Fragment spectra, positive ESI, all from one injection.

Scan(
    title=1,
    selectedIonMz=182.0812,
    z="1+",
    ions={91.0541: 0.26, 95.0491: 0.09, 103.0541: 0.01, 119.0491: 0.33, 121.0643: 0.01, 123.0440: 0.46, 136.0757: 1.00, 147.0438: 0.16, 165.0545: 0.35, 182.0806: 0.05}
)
Composition C9H12NO3+; not identified further. Class: Carboxylic acids and derivatives. Confidence 1.00. Retention time: 1.3 min.
Peak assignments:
91.0541: C7H7+ (loss of C2H5NO3)
95.0491: C6H7O+ (loss of C3H5NO2)
119.0491: C8H7O+ (loss of CH5NO2)
123.0440: C7H7O2+ (loss of C2H5NO)
136.0757: C8H10NO+ (loss of CH2O2)
147.0438: C9H7O2+ (loss of H2O + NH3)
165.0545: C9H9O3+ (loss of NH3)
182.0806: precursor

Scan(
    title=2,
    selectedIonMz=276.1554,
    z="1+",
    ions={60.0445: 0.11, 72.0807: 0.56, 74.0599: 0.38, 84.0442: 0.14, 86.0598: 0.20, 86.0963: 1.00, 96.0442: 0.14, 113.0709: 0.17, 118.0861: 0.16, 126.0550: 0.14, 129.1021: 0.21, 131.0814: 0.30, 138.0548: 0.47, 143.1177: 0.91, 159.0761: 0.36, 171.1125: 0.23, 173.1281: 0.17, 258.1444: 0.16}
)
Ion C11H22N3O5+, likely [M+H]+ of C11H21N3O5; structure open. Confidence 1.00. Retention time: 1.2 min.
Candidates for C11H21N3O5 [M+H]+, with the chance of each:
Gly-Ile-Ser, CCC(C)C(NC(=O)CN)C(=O)NC(CO)C(=O)O 0.09
Gly-Val-Thr, CC(C)C(NC(=O)CN)C(=O)NC(C(=O)O)C(C)O 0.03
Gly-Leu-Ser, CC(C)CC(NC(=O)CN)C(=O)NC(CO)C(=O)O 0.03
not listed 0.85
Peak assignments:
60.0445: C2H6NO+
72.0807: C4H10N+
74.0599: C3H8NO+
84.0442: C4H6NO+
86.0598: C4H8NO+
86.0963: C5H12N+
96.0442: C5H6NO+
113.0709: C5H9N2O+
118.0861: C5H12NO2+
126.0550: C6H8NO2+
129.1021: C6H13N2O+
131.0814: C5H11N2O2+
138.0548: C7H8NO2+
143.1177: C7H15N2O+
159.0761: C6H11N2O3+
171.1125: C8H15N2O2+
173.1281: C8H17N2O2+
258.1444: C11H20N3O4+ (loss of H2O)

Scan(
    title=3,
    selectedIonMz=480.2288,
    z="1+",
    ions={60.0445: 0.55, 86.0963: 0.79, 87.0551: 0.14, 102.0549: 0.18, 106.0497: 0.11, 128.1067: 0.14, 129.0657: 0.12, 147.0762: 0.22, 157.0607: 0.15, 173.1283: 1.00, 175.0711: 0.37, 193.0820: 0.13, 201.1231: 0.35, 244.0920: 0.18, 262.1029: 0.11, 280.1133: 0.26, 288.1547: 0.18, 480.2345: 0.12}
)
Ion C18H34N5O10+, likely [M+H]+ of C18H33N5O10; structure open. Class: Polypeptides. Confidence 0.99. Retention time: 1.2 min.
Candidates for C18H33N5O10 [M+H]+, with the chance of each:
CC(C)CC(NC(=O)C(N)CO)C(=O)NC(CO)C(=O)NC(CO)C(=O)NC(CO)C(=O)O 0.19
CCC(C)C(NC(=O)C(N)CO)C(=O)NC(CO)C(=O)NC(CO)C(=O)NC(CO)C(=O)O (in silico) 0.04
not listed 0.77
Peak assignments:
60.0445: C2H6NO+
86.0963: C5H12N+
87.0551: C3H7N2O+
102.0549: C4H8NO2+
106.0497: C3H8NO3+
128.1067: C7H14NO+
129.0657: C5H9N2O2+
147.0762: C5H11N2O3+
157.0607: C6H9N2O3+
173.1283: C8H17N2O2+
175.0711: C6H11N2O4+
193.0820: C6H13N2O5+
201.1231: C9H17N2O3+
244.0920: C9H14N3O5+
262.1029: C9H16N3O6+
280.1133: C9H18N3O7+
288.1547: C12H22N3O5+
480.2345: precursor

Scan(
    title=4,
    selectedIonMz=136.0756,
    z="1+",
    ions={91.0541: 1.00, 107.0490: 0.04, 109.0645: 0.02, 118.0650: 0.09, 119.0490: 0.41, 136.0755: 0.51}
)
Composition C8H10NO+; not identified further. Possibly formed in the source. Confidence 1.00. Retention time: 1.3 min.
Peak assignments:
91.0541: C7H7+ (loss of CH3NO)
107.0490: C7H7O+ (loss of CH3N)
118.0650: C8H8N+ (loss of H2O)
119.0490: C8H7O+ (loss of NH3)
136.0755: precursor

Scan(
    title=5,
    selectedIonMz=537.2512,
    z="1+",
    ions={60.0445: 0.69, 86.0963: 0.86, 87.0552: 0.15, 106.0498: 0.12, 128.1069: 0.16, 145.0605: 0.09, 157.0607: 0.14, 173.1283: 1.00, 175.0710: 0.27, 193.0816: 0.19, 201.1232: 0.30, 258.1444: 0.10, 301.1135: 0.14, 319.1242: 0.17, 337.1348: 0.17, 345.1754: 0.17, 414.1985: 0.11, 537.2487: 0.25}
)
Ion C20H37N6O11+, likely [M+H]+ of C20H36N6O11; structure open. Confidence 0.97. Retention time: 1.3 min.
Candidates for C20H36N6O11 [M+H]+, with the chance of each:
CCC(C)C(NC(=O)C(N)CO)C(=O)NCC(=O)NC(CO)C(=O)NC(CO)C(=O)NC(CO)C(=O)O (in silico) 0.10
not listed 0.90
Peak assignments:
60.0445: C2H6NO+
86.0963: C5H12N+
87.0552: C3H7N2O+
106.0498: C3H8NO3+
128.1069: C7H14NO+
145.0605: C5H9N2O3+
157.0607: C6H9N2O3+
173.1283: C8H17N2O2+
175.0710: C6H11N2O4+
193.0816: C6H13N2O5+
201.1232: C9H17N2O3+
258.1444: C11H20N3O4+
337.1348: C11H21N4O8+
414.1985: C17H28N5O7+
537.2487: precursor

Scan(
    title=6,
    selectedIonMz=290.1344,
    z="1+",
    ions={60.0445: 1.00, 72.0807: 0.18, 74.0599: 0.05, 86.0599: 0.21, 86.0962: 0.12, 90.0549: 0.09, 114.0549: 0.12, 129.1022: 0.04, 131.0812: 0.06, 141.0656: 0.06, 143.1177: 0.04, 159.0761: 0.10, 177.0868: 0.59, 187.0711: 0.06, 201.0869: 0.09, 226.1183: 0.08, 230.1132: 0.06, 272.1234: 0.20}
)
Ion C11H20N3O6+, likely [M+H]+ of C11H19N3O6; structure open. Class: Polypeptides. Confidence 1.00. Retention time: 1.2 min.
Candidates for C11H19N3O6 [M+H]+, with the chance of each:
CC(=O)NC(C)C(=O)NC(CO)C(=O)NC(C)C(=O)O (in silico) 0.22
not listed 0.78
Peak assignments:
60.0445: C2H6NO+
72.0807: C4H10N+
74.0599: C3H8NO+
86.0599: C4H8NO+
86.0962: C5H12N+
90.0549: C3H8NO2+
114.0549: C5H8NO2+
129.1022: C6H13N2O+
131.0812: C5H11N2O2+
141.0656: C6H9N2O2+
159.0761: C6H11N2O3+
177.0868: C6H13N2O4+
187.0711: C7H11N2O4+
201.0869: C8H13N2O4+ (loss of C3H7NO2)
226.1183: C10H16N3O3+ (loss of CH2O2 + H2O)
230.1132: C9H16N3O4+ (loss of C2H4O2)
272.1234: C11H18N3O5+ (loss of H2O)

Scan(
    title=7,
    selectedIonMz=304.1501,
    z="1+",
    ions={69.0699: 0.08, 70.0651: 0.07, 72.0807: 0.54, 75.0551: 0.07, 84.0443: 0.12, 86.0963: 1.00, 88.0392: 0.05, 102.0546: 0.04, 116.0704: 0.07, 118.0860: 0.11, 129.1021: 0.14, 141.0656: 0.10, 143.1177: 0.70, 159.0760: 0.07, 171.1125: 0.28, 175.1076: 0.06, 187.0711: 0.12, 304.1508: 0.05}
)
Ion C12H22N3O6+, likely [M+H]+ of C12H21N3O6; structure open. Confidence 0.99. Retention time: 1.3 min.
Candidates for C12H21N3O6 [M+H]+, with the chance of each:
Val-Ala-Asp, CC(NC(=O)C(N)C(C)C)C(=O)NC(CC(=O)O)C(=O)O 0.10
Gly-Ile-Asp, CCC(C)C(NC(=O)CN)C(=O)NC(CC(=O)O)C(=O)O 0.04
not listed 0.86
Peak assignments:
69.0699: C5H9+
70.0651: C4H8N+
72.0807: C4H10N+
75.0551: C2H7N2O+
84.0443: C4H6NO+
86.0963: C5H12N+
88.0392: C3H6NO2+
102.0546: C4H8NO2+
116.0704: C5H10NO2+
118.0860: C5H12NO2+
129.1021: C6H13N2O+
141.0656: C6H9N2O2+
143.1177: C7H15N2O+
159.0760: C6H11N2O3+
171.1125: C8H15N2O2+
175.1076: C7H15N2O3+
187.0711: C7H11N2O4+
304.1508: precursor

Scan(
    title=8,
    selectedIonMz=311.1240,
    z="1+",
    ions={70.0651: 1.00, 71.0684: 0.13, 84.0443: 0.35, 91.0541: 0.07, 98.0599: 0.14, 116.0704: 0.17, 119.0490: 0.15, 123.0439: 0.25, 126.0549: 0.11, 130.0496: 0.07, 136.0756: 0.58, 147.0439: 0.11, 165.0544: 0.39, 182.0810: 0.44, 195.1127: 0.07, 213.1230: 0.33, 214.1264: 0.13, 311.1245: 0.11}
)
Best structure, with high confidence: Glutamyltyrosine, NC(CCC(=O)NC(Cc1ccc(O)cc1)C(=O)O)C(=O)O (C14H18N2O6, [M+H]+). Class: Carboxylic acids and derivatives. Confidence 0.95. Retention time: 1.3 min.
Candidates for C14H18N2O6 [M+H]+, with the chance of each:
Glutamyltyrosine, NC(CCC(=O)NC(Cc1ccc(O)cc1)C(=O)O)C(=O)O 0.95
not listed 0.05
Peak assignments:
70.0651: C4H8N+
84.0443: C4H6NO+
91.0541: C7H7+ benzyl/tropylium
98.0599: C5H8NO+
116.0704: C5H10NO2+
119.0490: C8H7O+
123.0439: C7H7O2+
126.0549: C6H8NO2+
130.0496: C5H8NO3+ (*C(=O)CCC(N)C(=O)O)
136.0756: C8H10NO+ tyrosine immonium
147.0439: C9H7O2+
165.0544: C9H9O3+ (*C(Cc1ccc(O)cc1)C(=O)O)
182.0810: C9H12NO3+ (*NC(Cc1ccc(O)cc1)C(=O)O)
195.1127: C10H15N2O2+
213.1230: C10H17N2O3+ (loss of C4H2O3)
311.1245: precursor

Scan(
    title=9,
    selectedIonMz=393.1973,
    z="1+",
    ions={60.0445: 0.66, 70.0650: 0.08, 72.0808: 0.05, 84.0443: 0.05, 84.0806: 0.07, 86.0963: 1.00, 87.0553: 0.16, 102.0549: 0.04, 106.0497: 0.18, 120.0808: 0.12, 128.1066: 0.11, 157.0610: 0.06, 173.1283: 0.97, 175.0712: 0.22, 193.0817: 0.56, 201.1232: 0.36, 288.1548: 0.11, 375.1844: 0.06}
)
Ion C15H29N4O8+, likely [M+H]+ of C15H28N4O8; structure open. Class: Polypeptides. Confidence 1.00. Retention time: 1.2 min.
Candidates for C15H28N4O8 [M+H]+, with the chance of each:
CCC(C)C(NC(=O)C(N)CO)C(=O)NC(CO)C(=O)NC(CO)C(=O)O (in silico) 0.13
CC(C)CC(NC(=O)C(N)CO)C(=O)NC(CO)C(=O)NC(CO)C(=O)O (in silico) 0.03
not listed 0.84
Peak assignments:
60.0445: C2H6NO+
70.0650: C4H8N+
72.0808: C4H10N+
84.0443: C4H6NO+
84.0806: C5H10N+
86.0963: C5H12N+
87.0553: C3H7N2O+
102.0549: C4H8NO2+
106.0497: C3H8NO3+
120.0808: C8H10N+
128.1066: C7H14NO+
157.0610: C6H9N2O3+
173.1283: C8H17N2O2+
175.0712: C6H11N2O4+
193.0817: C6H13N2O5+
201.1232: C9H17N2O3+
288.1548: C12H22N3O5+

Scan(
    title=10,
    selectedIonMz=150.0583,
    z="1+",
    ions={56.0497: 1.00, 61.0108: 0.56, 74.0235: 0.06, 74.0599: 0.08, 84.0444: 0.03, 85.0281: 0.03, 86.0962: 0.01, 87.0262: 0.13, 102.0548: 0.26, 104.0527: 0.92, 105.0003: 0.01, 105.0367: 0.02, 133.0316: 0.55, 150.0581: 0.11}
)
C5H11NO2S, seen as [M+H]+. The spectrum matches Methionine, O=C(O)C(N)CCSC (MSI level 2). Retention time: 1.2 min.
Peak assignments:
56.0497: C3H6N+ (loss of C2H6O2S)
61.0108: C2H5S+ (loss of C3H7NO2)
74.0235: C2H4NO2+ (loss of C3H8S)
74.0599: C3H8NO+ (loss of C2H4OS)
84.0444: C4H6NO+ (loss of CH6OS)
85.0281: C4H5O2+ (loss of CH7NS)
87.0262: C4H7S+ (loss of CH5NO2)
102.0548: C4H8NO2+ (loss of CH4S)
104.0527: C4H10NS+ (loss of CH2O2)
105.0367: C4H9OS+ (loss of CH3NO)
133.0316: C5H9O2S+ (loss of NH3)
150.0581: precursor

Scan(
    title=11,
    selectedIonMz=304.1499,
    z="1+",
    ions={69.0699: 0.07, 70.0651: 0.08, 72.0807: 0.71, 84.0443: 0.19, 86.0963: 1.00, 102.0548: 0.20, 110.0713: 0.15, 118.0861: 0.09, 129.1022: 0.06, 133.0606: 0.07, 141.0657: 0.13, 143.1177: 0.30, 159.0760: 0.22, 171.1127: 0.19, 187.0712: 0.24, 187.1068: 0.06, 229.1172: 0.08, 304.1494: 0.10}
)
Ion C12H22N3O6+, likely [M+H]+ of C12H21N3O6; structure open. Confidence 0.99. Retention time: 1.2 min.
Candidates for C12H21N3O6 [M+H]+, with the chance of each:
Val-Ala-Asp, CC(NC(=O)C(N)C(C)C)C(=O)NC(CC(=O)O)C(=O)O 0.10
Gly-Ile-Asp, CCC(C)C(NC(=O)CN)C(=O)NC(CC(=O)O)C(=O)O 0.04
not listed 0.86
Peak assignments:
69.0699: C5H9+
70.0651: C4H8N+
72.0807: C4H10N+
84.0443: C4H6NO+
86.0963: C5H12N+
102.0548: C4H8NO2+
110.0713: C5H8N3+
118.0861: C5H12NO2+
129.1022: C6H13N2O+
133.0606: C4H9N2O3+
141.0657: C6H9N2O2+
143.1177: C7H15N2O+
159.0760: C6H11N2O3+
171.1127: C8H15N2O2+
187.0712: C7H11N2O4+
187.1068: C8H15N2O3+
229.1172: C10H17N2O4+ (loss of C2H5NO2)
304.1494: precursor

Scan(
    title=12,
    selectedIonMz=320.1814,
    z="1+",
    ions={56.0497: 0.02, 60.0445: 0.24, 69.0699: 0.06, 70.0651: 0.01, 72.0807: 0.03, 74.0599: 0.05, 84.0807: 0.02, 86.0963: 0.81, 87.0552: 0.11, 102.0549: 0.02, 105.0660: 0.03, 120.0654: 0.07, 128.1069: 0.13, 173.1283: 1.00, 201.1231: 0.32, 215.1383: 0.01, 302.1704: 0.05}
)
Ion C13H26N3O6+, likely [M+H]+ of C13H25N3O6; structure open. Class: Polypeptides. Confidence 1.00. Retention time: 1.3 min.
Candidates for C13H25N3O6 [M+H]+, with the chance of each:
Ser-Ile-Thr, CCC(C)C(NC(=O)C(N)CO)C(=O)NC(C(=O)O)C(C)O 0.43
Ser-Leu-Thr, CC(C)CC(NC(=O)C(N)CO)C(=O)NC(C(=O)O)C(C)O 0.07
not listed 0.50
Peak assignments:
60.0445: C2H6NO+
69.0699: C5H9+
74.0599: C3H8NO+
86.0963: C5H12N+
87.0552: C3H7N2O+
120.0654: C4H10NO3+
128.1069: C7H14NO+
173.1283: C8H17N2O2+
201.1231: C9H17N2O3+
302.1704: C13H24N3O5+ (loss of H2O)

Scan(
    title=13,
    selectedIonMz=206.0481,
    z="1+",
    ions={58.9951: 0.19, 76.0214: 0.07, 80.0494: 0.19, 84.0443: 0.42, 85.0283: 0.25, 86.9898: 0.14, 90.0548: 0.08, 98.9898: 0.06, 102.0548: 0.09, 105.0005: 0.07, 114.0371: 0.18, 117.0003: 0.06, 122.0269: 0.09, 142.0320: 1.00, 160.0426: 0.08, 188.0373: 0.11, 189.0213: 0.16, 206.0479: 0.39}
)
Ion C7H12NO4S+, likely [M+H]+ of C7H11NO4S; structure open. Confidence 0.91. Retention time: 1.2 min.
Candidates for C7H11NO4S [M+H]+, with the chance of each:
4-[[(1R)-1-carboxy-2-sulfanylethyl]amino]but-2-enoic acid, O=C(O)C=CCNC(CS)C(=O)O 0.17
O=C(O)CCC1NC(C(=O)O)CS1 (in silico) 0.13
4-[(2R)-2-amino-2-carboxyethyl]sulfanylbut-2-enoic acid, NC(CSCC=CC(=O)O)C(=O)O 0.04
not listed 0.66
Peak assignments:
58.9951: C2H3S+
76.0214: C2H6NS+
80.0494: C5H6N+
84.0443: C4H6NO+
85.0283: C4H5O2+
86.9898: C3H3OS+
90.0548: C3H8NO2+
98.9898: C4H3OS+
102.0548: C4H8NO2+
105.0005: C3H5O2S+
114.0371: C5H8NS+ (loss of C2H4O4)
117.0003: C4H5O2S+ (loss of C3H7NO2)
122.0269: C3H8NO2S+ (loss of C4H4O2)
142.0320: C6H8NOS+ (loss of CH2O2 + H2O)
160.0426: C6H10NO2S+ (loss of CH2O2)
188.0373: C7H10NO3S+ (loss of H2O)
189.0213: C7H9O4S+ (loss of NH3)
206.0479: precursor

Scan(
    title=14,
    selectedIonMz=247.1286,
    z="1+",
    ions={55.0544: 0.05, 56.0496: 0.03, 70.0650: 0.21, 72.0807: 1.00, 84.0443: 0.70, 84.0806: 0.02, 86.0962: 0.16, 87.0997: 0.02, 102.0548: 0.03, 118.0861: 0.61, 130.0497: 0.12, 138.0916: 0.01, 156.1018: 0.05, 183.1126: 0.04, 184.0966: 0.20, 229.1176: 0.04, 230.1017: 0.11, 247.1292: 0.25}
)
Ion C10H19N2O5+, likely [M+H]+ of C10H18N2O5; structure open. Class: Carboxylic acids and derivatives. Confidence 0.99. Retention time: 1.2 min.
Candidates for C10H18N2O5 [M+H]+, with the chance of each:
gamma-glutamylvaline, CC(C)C(NC(=O)CCC(N)C(=O)O)C(=O)O 0.47
H-glu-val-oh, CC(C)C(NC(=O)C(N)CCC(=O)O)C(=O)O 0.06
2-amino-5-[[(1S)-1-carboxybutyl]amino]-5-oxopentanoic acid, CCCC(NC(=O)CCC(N)C(=O)O)C(=O)O 0.05
not listed 0.42
Peak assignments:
55.0544: C4H7+
70.0650: C4H8N+
72.0807: C4H10N+
84.0443: C4H6NO+
86.0962: C5H12N+
118.0861: C5H12NO2+
130.0497: C5H8NO3+
156.1018: C8H14NO2+ (loss of C2H5NO3)
184.0966: C9H14NO3+ (loss of CH5NO2)
229.1176: C10H17N2O4+ (loss of H2O)
230.1017: C10H16NO5+ (loss of NH3)
247.1292: precursor

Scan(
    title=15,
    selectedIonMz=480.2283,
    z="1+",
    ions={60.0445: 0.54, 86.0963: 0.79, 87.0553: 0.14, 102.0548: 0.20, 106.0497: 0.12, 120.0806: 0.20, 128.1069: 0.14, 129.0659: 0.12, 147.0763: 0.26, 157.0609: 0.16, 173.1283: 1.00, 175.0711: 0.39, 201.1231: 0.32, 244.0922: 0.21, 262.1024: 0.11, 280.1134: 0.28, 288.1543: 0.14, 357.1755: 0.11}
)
Ion C18H34N5O10+, likely [M+H]+ of C18H33N5O10; structure open. Class: Polypeptides. Confidence 0.99. Retention time: 1.3 min.
Candidates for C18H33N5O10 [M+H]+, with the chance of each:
CC(C)CC(NC(=O)C(N)CO)C(=O)NC(CO)C(=O)NC(CO)C(=O)NC(CO)C(=O)O 0.19
CCC(C)C(NC(=O)C(N)CO)C(=O)NC(CO)C(=O)NC(CO)C(=O)NC(CO)C(=O)O (in silico) 0.04
not listed 0.77
Peak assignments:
60.0445: C2H6NO+
86.0963: C5H12N+
87.0553: C3H7N2O+
102.0548: C4H8NO2+
106.0497: C3H8NO3+
120.0806: C8H10N+
128.1069: C7H14NO+
129.0659: C5H9N2O2+
147.0763: C5H11N2O3+
157.0609: C6H9N2O3+
173.1283: C8H17N2O2+
175.0711: C6H11N2O4+
201.1231: C9H17N2O3+
244.0922: C9H14N3O5+
262.1024: C9H16N3O6+
280.1134: C9H18N3O7+
288.1543: C12H22N3O5+

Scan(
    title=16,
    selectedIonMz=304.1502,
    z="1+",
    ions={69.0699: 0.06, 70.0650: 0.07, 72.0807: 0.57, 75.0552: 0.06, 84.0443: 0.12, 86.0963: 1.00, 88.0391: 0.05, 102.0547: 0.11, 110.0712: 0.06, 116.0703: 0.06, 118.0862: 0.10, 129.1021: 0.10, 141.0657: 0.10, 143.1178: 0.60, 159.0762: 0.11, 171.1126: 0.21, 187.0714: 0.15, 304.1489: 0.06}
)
Ion C12H22N3O6+, likely [M+H]+ of C12H21N3O6; structure open. Confidence 0.99. Retention time: 1.2 min.
Candidates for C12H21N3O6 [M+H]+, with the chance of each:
Val-Ala-Asp, CC(NC(=O)C(N)C(C)C)C(=O)NC(CC(=O)O)C(=O)O 0.10
Gly-Ile-Asp, CCC(C)C(NC(=O)CN)C(=O)NC(CC(=O)O)C(=O)O 0.04
not listed 0.86
Peak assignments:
69.0699: C5H9+
70.0650: C4H8N+
72.0807: C4H10N+
75.0552: C2H7N2O+
84.0443: C4H6NO+
86.0963: C5H12N+
88.0391: C3H6NO2+
102.0547: C4H8NO2+
110.0712: C5H8N3+
116.0703: C5H10NO2+
118.0862: C5H12NO2+
129.1021: C6H13N2O+
141.0657: C6H9N2O2+
143.1178: C7H15N2O+
159.0762: C6H11N2O3+
171.1126: C8H15N2O2+
187.0714: C7H11N2O4+
304.1489: precursor

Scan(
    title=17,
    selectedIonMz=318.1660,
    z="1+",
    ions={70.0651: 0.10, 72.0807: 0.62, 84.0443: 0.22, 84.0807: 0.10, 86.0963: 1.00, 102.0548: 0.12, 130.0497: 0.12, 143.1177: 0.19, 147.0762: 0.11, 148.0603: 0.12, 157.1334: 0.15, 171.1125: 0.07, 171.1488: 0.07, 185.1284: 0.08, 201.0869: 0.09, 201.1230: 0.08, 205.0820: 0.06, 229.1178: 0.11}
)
Ion C13H24N3O6+, likely [M+H]+ of C13H23N3O6; structure open. Confidence 0.98. Retention time: 1.3 min.
Peak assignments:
70.0651: C4H8N+
72.0807: C4H10N+
84.0443: C4H6NO+
84.0807: C5H10N+
86.0963: C5H12N+
102.0548: C4H8NO2+
130.0497: C5H8NO3+
143.1177: C7H15N2O+
147.0762: C5H11N2O3+
148.0603: C5H10NO4+
157.1334: C8H17N2O+
171.1125: C8H15N2O2+
171.1488: C9H19N2O+
185.1284: C9H17N2O2+
201.0869: C8H13N2O4+
201.1230: C9H17N2O3+
205.0820: C7H13N2O5+
229.1178: C10H17N2O4+ (loss of C3H7NO2)

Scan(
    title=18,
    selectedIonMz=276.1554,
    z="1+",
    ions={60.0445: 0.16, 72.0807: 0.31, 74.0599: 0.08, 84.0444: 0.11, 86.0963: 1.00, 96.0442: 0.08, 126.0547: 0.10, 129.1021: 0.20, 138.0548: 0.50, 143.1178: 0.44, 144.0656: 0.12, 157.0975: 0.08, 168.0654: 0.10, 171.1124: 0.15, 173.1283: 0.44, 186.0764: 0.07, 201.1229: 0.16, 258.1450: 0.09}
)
Ion C11H22N3O5+, likely [M+H]+ of C11H21N3O5; structure open. Confidence 0.99. Retention time: 1.3 min.
Candidates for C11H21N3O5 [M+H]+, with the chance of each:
Gly-Ile-Ser, CCC(C)C(NC(=O)CN)C(=O)NC(CO)C(=O)O 0.09
Gly-Val-Thr, CC(C)C(NC(=O)CN)C(=O)NC(C(=O)O)C(C)O 0.03
Gly-Leu-Ser, CC(C)CC(NC(=O)CN)C(=O)NC(CO)C(=O)O 0.03
not listed 0.85
Peak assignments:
60.0445: C2H6NO+
72.0807: C4H10N+
74.0599: C3H8NO+
84.0444: C4H6NO+
86.0963: C5H12N+
96.0442: C5H6NO+
126.0547: C6H8NO2+
129.1021: C6H13N2O+
138.0548: C7H8NO2+
143.1178: C7H15N2O+
144.0656: C6H10NO3+
157.0975: C7H13N2O2+
168.0654: C8H10NO3+
171.1124: C8H15N2O2+
173.1283: C8H17N2O2+
186.0764: C8H12NO4+ (loss of C3H10N2O)
201.1229: C9H17N2O3+ (loss of C2H5NO2)
258.1450: C11H20N3O4+ (loss of H2O)

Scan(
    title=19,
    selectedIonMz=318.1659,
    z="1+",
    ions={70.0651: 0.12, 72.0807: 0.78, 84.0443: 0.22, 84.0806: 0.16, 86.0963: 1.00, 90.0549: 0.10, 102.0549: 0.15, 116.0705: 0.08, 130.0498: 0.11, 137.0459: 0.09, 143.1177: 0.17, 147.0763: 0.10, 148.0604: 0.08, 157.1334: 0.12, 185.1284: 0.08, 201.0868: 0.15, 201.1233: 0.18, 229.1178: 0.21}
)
Ion C13H24N3O6+, likely [M+H]+ of C13H23N3O6; structure open. Confidence 0.99. Retention time: 1.2 min.
Peak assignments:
70.0651: C4H8N+
72.0807: C4H10N+
84.0443: C4H6NO+
84.0806: C5H10N+
86.0963: C5H12N+
90.0549: C3H8NO2+
102.0549: C4H8NO2+
116.0705: C5H10NO2+
130.0498: C5H8NO3+
143.1177: C7H15N2O+
147.0763: C5H11N2O3+
148.0604: C5H10NO4+
157.1334: C8H17N2O+
185.1284: C9H17N2O2+
201.0868: C8H13N2O4+
201.1233: C9H17N2O3+
229.1178: C10H17N2O4+ (loss of C3H7NO2)

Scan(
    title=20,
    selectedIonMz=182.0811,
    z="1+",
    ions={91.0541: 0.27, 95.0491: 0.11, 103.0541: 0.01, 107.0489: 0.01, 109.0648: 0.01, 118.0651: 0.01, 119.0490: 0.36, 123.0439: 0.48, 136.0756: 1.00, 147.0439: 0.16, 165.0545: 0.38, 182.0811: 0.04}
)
Neutral formula C9H11NO3 ([M+H]+); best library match Tyrosine, SMILES NC(Cc1ccc(O)cc1)C(=O)O. Class: Organic acids and derivatives > Carboxylic acids and derivatives. Retention time: 1.2 min.
Peak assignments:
91.0541: C7H7+ (loss of C2H5NO3)
95.0491: C6H7O+ (loss of C3H5NO2)
103.0541: C8H7+ (loss of CH5NO3)
107.0489: C7H7O+ (loss of C2H5NO2)
109.0648: C7H9O+ (loss of C2H3NO2)
118.0651: C8H8N+ (loss of CH2O2 + H2O)
119.0490: C8H7O+ (loss of CH5NO2)
123.0439: C7H7O2+ (loss of C2H5NO)
136.0756: C8H10NO+ (loss of CH2O2)
147.0439: C9H7O2+ (loss of H2O + NH3)
165.0545: C9H9O3+ (loss of NH3)
182.0811: precursor

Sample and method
Sample origin: Mus musculus
Acquired on: Q Exactive
Project: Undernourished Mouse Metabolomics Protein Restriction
